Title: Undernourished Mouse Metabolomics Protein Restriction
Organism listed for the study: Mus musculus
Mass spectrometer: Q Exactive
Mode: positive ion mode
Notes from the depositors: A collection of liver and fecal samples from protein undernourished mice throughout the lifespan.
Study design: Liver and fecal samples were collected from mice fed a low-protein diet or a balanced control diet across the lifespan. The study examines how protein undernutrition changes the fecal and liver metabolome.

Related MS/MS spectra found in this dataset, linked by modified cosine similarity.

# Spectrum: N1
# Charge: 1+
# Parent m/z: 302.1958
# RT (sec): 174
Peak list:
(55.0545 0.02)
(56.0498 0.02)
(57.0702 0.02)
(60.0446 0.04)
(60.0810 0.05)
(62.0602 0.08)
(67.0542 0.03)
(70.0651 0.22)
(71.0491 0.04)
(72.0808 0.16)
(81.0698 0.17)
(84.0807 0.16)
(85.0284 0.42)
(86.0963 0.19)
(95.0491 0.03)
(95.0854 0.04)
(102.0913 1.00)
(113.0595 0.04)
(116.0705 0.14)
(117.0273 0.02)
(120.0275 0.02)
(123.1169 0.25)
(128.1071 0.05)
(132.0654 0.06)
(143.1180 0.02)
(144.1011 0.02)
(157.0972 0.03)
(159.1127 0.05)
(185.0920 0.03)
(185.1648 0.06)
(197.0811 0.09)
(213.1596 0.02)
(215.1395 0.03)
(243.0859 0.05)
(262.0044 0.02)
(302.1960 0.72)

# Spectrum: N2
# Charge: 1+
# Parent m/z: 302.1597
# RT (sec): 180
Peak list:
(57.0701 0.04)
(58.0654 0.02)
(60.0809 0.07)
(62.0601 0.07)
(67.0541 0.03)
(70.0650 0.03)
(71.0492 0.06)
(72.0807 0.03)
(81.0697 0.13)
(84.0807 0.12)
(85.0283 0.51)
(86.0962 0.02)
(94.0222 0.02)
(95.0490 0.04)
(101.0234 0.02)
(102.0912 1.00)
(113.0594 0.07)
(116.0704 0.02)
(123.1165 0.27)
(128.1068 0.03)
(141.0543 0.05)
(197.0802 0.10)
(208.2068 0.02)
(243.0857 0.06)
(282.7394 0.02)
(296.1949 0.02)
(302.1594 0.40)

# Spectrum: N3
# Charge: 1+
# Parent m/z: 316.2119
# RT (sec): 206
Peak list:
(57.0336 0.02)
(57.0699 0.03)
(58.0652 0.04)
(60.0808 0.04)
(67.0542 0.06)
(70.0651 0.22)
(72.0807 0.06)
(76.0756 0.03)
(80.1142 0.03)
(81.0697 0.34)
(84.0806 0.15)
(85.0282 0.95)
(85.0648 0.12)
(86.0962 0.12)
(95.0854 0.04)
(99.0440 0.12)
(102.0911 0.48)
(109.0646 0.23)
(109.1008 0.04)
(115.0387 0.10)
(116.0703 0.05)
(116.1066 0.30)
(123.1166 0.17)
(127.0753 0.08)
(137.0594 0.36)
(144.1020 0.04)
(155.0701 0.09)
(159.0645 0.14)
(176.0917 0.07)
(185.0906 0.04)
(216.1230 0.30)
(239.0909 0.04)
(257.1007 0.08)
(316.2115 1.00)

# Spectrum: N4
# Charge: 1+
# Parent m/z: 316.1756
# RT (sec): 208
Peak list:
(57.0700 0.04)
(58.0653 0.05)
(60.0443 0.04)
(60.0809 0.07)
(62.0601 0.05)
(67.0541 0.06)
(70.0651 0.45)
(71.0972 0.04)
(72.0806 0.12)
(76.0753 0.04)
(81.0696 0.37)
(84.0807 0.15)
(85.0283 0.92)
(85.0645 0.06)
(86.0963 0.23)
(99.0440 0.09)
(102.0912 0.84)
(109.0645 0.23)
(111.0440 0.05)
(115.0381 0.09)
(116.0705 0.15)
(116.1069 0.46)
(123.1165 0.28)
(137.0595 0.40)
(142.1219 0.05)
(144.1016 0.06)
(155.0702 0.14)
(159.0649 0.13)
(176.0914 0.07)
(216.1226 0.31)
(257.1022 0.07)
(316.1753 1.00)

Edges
N3 = N1 +CH2 (14.0161)
N4 = N1 +O -H2 (13.9798)
N4 = N2 +CH2 (14.0159)

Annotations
N1: Fragments: 102.0913 C5H12NO+, 85.0284 C4H5O2+. [M+H]+ of CAR 8:1;O, C15H27NO5 (rule-based lipid annotation). Only the carbons, unsaturation and extra oxygens of the chain are known.
N3: Fragments are those of a acylcarnitine. Mass fits CAR 9:1;O, C16H29NO5, as [M+H]+.
N4: Main product ions: 116.1069 C6H14NO+, 102.0912 C5H12NO+, 85.0283 C4H5O2+. CAR 8:2;O2, C15H25NO6, [M+H]+; acylcarnitine by its class-specific fragments. The places of the oxygens and of any double bond are not determined.
N2: Fragments are those of a acylcarnitine. Mass fits CAR 7:2;O2, C14H23NO6, as [M+H]+.
